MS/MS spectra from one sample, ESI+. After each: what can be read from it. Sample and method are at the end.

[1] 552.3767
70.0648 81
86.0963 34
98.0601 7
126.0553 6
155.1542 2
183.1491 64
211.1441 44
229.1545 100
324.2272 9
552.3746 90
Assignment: C28H50N5O6+; most likely C28H49N5O6 as [M+H]+. No structure assigned. Class: Carboxylic acids and derivatives. Estimated probability 0.99. RT = 454 s.
Peak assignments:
  70.0648: C4H8N+
  86.0963: C5H12N+
  98.0601: C5H8NO+
  126.0553: C6H8NO2+
  183.1491: C10H19N2O+
  211.1441: C11H19N2O2+
  229.1545: C11H21N2O3+
  324.2272: C17H30N3O3+
  552.3746: C28H50N5O6+ (precursor)
Chance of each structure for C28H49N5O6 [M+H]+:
  CC(C)CC(N)C(=O)N1CCCC1C(=O)NC(CC(C)C)C(=O)N1CCCC1C(=O)NC(CC(C)C)C(=O)O 22%
  CCC(C)C(N)C(=O)N1CCCC1C(=O)NC(C(=O)N1CCCC1C(=O)NC(C(=O)O)C(C)CC)C(C)CC (in silico) 14%
  none of these 64%

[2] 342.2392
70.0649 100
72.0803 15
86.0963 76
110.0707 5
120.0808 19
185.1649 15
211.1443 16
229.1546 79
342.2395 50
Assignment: [M+H]+ of C17H31N3O4: diprotin A, CCC(C)C(N)C(=O)N1CCCC1C(=O)NC(C(=O)O)C(C)CC, or an isomer much like it. Class: Carboxylic acids and derivatives. Estimated probability 0.96. RT = 332 s.
Peak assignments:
  70.0649: C4H8N+
  72.0803: C4H10N+
  86.0963: C5H12N+
  110.0707: C5H8N3+
  120.0808: C8H10N+
  185.1649: C10H21N2O+
  211.1443: C11H19N2O2+
  229.1546: C11H21N2O3+
  342.2395: C17H32N3O4+ (precursor)
Chance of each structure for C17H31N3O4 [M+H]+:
  diprotin A, CCC(C)C(N)C(=O)N1CCCC1C(=O)NC(C(=O)O)C(C)CC 15%
  Leu-Pro-Ile, CCC(C)C(NC(=O)C1CCCN1C(=O)C(N)CC(C)C)C(=O)O 4%
  Ile-Pro-Leu, CCC(C)C(N)C(=O)N1CCCC1C(=O)NC(CC(C)C)C(=O)O 4%
  none of these 77%

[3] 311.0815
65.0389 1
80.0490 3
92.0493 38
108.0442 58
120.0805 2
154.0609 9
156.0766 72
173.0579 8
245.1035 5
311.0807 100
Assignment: C12H14N4O4S, seen as [M+H]+. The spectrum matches Sulfadimethoxine, COc1cc(NS(=O)(=O)c2ccc(N)cc2)nc(OC)n1 (MSI level 2). (Benzene and substituted derivatives). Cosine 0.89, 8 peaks. RT = 420 s.
Peak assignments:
  65.0389: C5H5+
  80.0490: C5H6N+
  92.0493: C6H6N+ from *c1ccc(N)cc1
  108.0442: C6H6NO+
  154.0609: C6H8N3O2+ from *Nc1cc(OC)nc(OC)n1
  156.0766: C6H10N3O2+ from *Nc1cc(OC)nc(OC)n1
  173.0579: C9H7N3O+•
  245.1035: C12H13N4O2+ (loss of H2O2S)
  311.0807: C12H15N4O4S+ (precursor)

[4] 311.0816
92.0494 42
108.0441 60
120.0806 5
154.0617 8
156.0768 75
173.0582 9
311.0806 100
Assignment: Neutral formula C12H14N4O4S ([M+H]+); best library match Sulfadimethoxine, SMILES COc1cc(NS(=O)(=O)c2ccc(N)cc2)nc(OC)n1. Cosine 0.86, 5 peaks. RT = 419 s.
Peak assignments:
  92.0494: C6H6N+ from *c1ccc(N)cc1
  108.0441: C6H6NO+
  154.0617: C6H8N3O2+ from *Nc1cc(OC)nc(OC)n1
  156.0768: C6H10N3O2+ from *Nc1cc(OC)nc(OC)n1
  173.0582: C9H7N3O+•
  311.0806: C12H15N4O4S+ (precursor)

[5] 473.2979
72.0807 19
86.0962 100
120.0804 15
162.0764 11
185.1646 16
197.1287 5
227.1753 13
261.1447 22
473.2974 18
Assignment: C22H41N4O7+; most likely C22H40N4O7 as [M+H]+. No structure assigned. Estimated probability 0.94. RT = 343 s.
Peak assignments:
  72.0807: C4H10N+
  86.0962: C5H12N+
  120.0804: C8H10N+
  162.0764: C6H12NO4+
  185.1646: C10H21N2O+
  197.1287: C10H17N2O2+
  227.1753: C12H23N2O2+
  261.1447: C11H21N2O5+
  473.2974: C22H41N4O7+ (precursor)

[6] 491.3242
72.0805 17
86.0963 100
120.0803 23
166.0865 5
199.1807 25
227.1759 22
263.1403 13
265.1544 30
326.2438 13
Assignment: C26H43N4O5+; most likely C26H42N4O5 as [M+H]+. No structure assigned. Estimated probability 1.00. RT = 429 s.
Peak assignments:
  72.0805: C4H10N+
  86.0963: C5H12N+
  120.0803: C8H10N+
  166.0865: C9H12NO2+
  199.1807: C11H23N2O+
  227.1759: C12H23N2O2+
  263.1403: C17H17N3+•
  265.1544: C14H21N2O3+
  326.2438: C17H32N3O3+
Chance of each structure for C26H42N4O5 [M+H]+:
  CC(C)CC(N)C(=O)NC(CC(C)C)C(=O)NC(C(=O)NC(Cc1ccccc1)C(=O)O)C(C)C 13%
  CCC(C)C(NC(=O)C(N)CC(C)C)C(=O)NC(C(=O)NC(Cc1ccccc1)C(=O)O)C(C)C (in silico) 3%
  none of these 84%

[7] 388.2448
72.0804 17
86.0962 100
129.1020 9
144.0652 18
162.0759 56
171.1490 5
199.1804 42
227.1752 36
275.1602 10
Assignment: C18H34N3O6+; most likely C18H33N3O6 as [M+H]+. No structure assigned. Estimated probability 0.99. RT = 317 s.
Peak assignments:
  72.0804: C4H10N+
  86.0962: C5H12N+
  129.1020: C6H13N2O+
  144.0652: C6H10NO3+
  162.0759: C6H12NO4+
  171.1490: C9H19N2O+
  199.1804: C11H23N2O+
  227.1752: C12H23N2O2+
  275.1602: C12H23N2O5+

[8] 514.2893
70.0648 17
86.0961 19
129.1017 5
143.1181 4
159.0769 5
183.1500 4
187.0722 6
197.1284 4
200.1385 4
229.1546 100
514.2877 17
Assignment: Composition C23H40N5O8+; not identified further. Estimated probability 0.99. RT = 328 s.
Peak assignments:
  70.0648: C4H8N+
  86.0961: C5H12N+
  129.1017: C6H13N2O+
  143.1181: C7H15N2O+
  159.0769: C6H11N2O3+
  183.1500: C10H19N2O+
  200.1385: C9H18N3O2+
  229.1546: C11H21N2O3+
  514.2877: C23H40N5O8+ (precursor)

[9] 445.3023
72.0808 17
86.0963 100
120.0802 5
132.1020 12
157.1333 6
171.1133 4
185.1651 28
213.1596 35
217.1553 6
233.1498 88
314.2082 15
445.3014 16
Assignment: C21H41N4O6+; most likely C21H40N4O6 as [M+H]+. No structure assigned. Estimated probability 0.94. RT = 348 s.
Peak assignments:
  72.0808: C4H10N+
  86.0963: C5H12N+
  120.0802: C8H10N+
  132.1020: C6H14NO2+
  157.1333: C8H17N2O+
  185.1651: C10H21N2O+
  213.1596: C11H21N2O2+
  217.1553: C10H21N2O3+
  233.1498: C10H21N2O4+
  445.3014: C21H41N4O6+ (precursor)

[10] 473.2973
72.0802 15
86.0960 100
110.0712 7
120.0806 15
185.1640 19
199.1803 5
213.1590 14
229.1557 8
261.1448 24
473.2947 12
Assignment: C22H41N4O7+; most likely C22H40N4O7 as [M+H]+. No structure assigned. Estimated probability 0.96. RT = 369 s.
Peak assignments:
  72.0802: C4H10N+
  86.0960: C5H12N+
  110.0712: C5H8N3+
  120.0806: C8H10N+
  185.1640: C10H21N2O+
  199.1803: C11H23N2O+
  213.1590: C11H21N2O2+
  261.1448: C11H21N2O5+
  473.2947: C22H41N4O7+ (precursor)

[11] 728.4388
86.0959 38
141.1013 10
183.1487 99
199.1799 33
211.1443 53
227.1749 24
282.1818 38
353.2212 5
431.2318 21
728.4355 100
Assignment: No confident match or formula. RT = 436 s

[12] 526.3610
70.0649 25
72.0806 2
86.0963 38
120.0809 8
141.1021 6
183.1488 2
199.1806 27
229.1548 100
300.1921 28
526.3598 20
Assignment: C26H48N5O6+; most likely C26H47N5O6 as [M+H]+. No structure assigned. Estimated probability 0.98. RT = 389 s.
Peak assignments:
  70.0649: C4H8N+
  86.0963: C5H12N+
  120.0809: C8H10N+
  141.1021: C7H13N2O+
  199.1806: C11H23N2O+
  229.1548: C11H21N2O3+
  300.1921: C14H26N3O4+
  526.3598: C26H48N5O6+ (precursor)

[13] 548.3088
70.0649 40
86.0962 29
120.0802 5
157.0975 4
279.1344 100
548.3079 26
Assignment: Composition C27H42N5O7+; not identified further. Class: Polypeptides. Estimated probability 0.98. RT = 366 s.
Peak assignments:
  70.0649: C4H8N+
  86.0962: C5H12N+
  120.0802: C8H10N+
  157.0975: C7H13N2O2+
  279.1344: C14H19N2O4+
  548.3079: C27H42N5O7+ (precursor)

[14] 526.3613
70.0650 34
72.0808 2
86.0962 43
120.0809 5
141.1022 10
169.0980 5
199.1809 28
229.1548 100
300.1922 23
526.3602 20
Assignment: C26H48N5O6+; most likely C26H47N5O6 as [M+H]+. No structure assigned. Class: Polypeptides. Estimated probability 0.98. RT = 390 s.
Peak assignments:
  70.0650: C4H8N+
  86.0962: C5H12N+
  120.0809: C8H10N+
  141.1022: C7H13N2O+
  199.1809: C11H23N2O+
  229.1548: C11H21N2O3+
  300.1922: C14H26N3O4+
  526.3602: C26H48N5O6+ (precursor)

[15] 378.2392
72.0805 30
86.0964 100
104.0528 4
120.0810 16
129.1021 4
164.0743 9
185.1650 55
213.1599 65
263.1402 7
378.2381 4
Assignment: C20H32N3O4+; most likely C20H31N3O4 as [M+H]+. No structure assigned. Estimated probability 0.98. RT = 366 s.
Peak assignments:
  72.0805: C4H10N+
  86.0964: C5H12N+
  120.0810: C8H10N+
  185.1650: C10H21N2O+
  213.1599: C11H21N2O2+
  378.2381: C20H32N3O4+ (precursor)
Chance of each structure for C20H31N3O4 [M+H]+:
  Ile-Val-Phe, CCC(C)C(N)C(=O)NC(C(=O)NC(Cc1ccccc1)C(=O)O)C(C)C 44%
  Leu-Val-Phe, CC(C)CC(N)C(=O)NC(C(=O)NC(Cc1ccccc1)C(=O)O)C(C)C 4%
  Val-Ile-Phe, CCC(C)C(NC(=O)C(N)C(C)C)C(=O)NC(Cc1ccccc1)C(=O)O 3%
  none of these 49%

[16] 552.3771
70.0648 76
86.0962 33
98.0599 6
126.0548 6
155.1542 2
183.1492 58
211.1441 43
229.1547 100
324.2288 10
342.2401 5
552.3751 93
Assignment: C28H50N5O6+; most likely C28H49N5O6 as [M+H]+. No structure assigned. Estimated probability 0.99. RT = 452 s.
Peak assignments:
  70.0648: C4H8N+
  86.0962: C5H12N+
  98.0599: C5H8NO+
  126.0548: C6H8NO2+
  183.1492: C10H19N2O+
  211.1441: C11H19N2O2+
  229.1547: C11H21N2O3+
  324.2288: C17H30N3O3+
  552.3751: C28H50N5O6+ (precursor)
Chance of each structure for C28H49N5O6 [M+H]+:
  CC(C)CC(N)C(=O)N1CCCC1C(=O)NC(CC(C)C)C(=O)N1CCCC1C(=O)NC(CC(C)C)C(=O)O 22%
  CCC(C)C(N)C(=O)N1CCCC1C(=O)NC(C(=O)N1CCCC1C(=O)NC(C(=O)O)C(C)CC)C(C)CC (in silico) 14%
  none of these 64%

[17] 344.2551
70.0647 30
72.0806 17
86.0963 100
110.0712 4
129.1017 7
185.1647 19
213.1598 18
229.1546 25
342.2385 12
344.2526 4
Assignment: Level 3: related to the [M+H]+ ion of diprotin A, CCC(C)C(N)C(=O)N1CCCC1C(=O)NC(C(=O)O)C(C)CC, with +H2 (+2.0157 Da). That gives C17H33N3O4 ([M+H]+). The formula is firmer than the structure. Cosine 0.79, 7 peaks. RT = 322 s.
Peak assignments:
  70.0647: C4H8N+
  72.0806: C4H10N+
  86.0963: C5H12N+
  129.1017: C6H13N2O+
  185.1647: C10H21N2O+
  213.1598: C11H21N2O2+
  229.1546: C11H21N2O3+
  344.2526: C17H34N3O4+ (precursor)

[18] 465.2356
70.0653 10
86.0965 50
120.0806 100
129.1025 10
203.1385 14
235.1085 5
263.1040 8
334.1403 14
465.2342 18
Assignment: C22H33N4O7+; most likely C22H32N4O7 as [M+H]+. No structure assigned. Class: Polypeptides. Estimated probability 0.97. RT = 347 s.
Peak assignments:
  70.0653: C4H8N+
  86.0965: C5H12N+
  120.0806: C8H10N+
  129.1025: C6H13N2O+
  203.1385: C9H19N2O3+
  235.1085: C12H15N2O3+
  334.1403: C16H20N3O5+
  465.2342: C22H33N4O7+ (precursor)
Chance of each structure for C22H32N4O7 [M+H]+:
  CC(C)CC(NC(=O)C(CC(=O)O)NC(=O)C(N)Cc1ccccc1)C(=O)NC(C)C(=O)O (in silico) 16%
  CCC(C)C(NC(=O)C(CC(=O)O)NC(=O)C(N)Cc1ccccc1)C(=O)NC(C)C(=O)O (in silico) 4%
  none of these 80%

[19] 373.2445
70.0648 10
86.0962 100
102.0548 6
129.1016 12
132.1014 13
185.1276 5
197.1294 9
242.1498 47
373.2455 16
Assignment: C17H33N4O5+; most likely C17H32N4O5 as [M+H]+. No structure assigned. Estimated probability 0.97. RT = 324 s.
Peak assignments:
  70.0648: C4H8N+
  86.0962: C5H12N+
  102.0548: C4H8NO2+
  129.1016: C6H13N2O+
  132.1014: C6H14NO2+
  185.1276: C9H17N2O2+
  242.1498: C11H20N3O3+
  373.2455: C17H33N4O5+ (precursor)

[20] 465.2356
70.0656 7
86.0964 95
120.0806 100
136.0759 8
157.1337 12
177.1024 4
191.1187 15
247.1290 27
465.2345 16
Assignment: Composition C22H33N4O7+; not identified further. Class: Polypeptides. Estimated probability 0.99. RT = 330 s.
Peak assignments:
  70.0656: C4H8N+
  86.0964: C5H12N+
  120.0806: C8H10N+
  136.0759: C8H10NO+
  157.1337: C8H17N2O+
  177.1024: C10H13N2O+
  247.1290: C10H19N2O5+
  465.2345: C22H33N4O7+ (precursor)

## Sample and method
Species: Vibrio
Instrument: impact II
Extract: Lyophilized
Strain: Cn26-H1
Medium: agar
Dataset: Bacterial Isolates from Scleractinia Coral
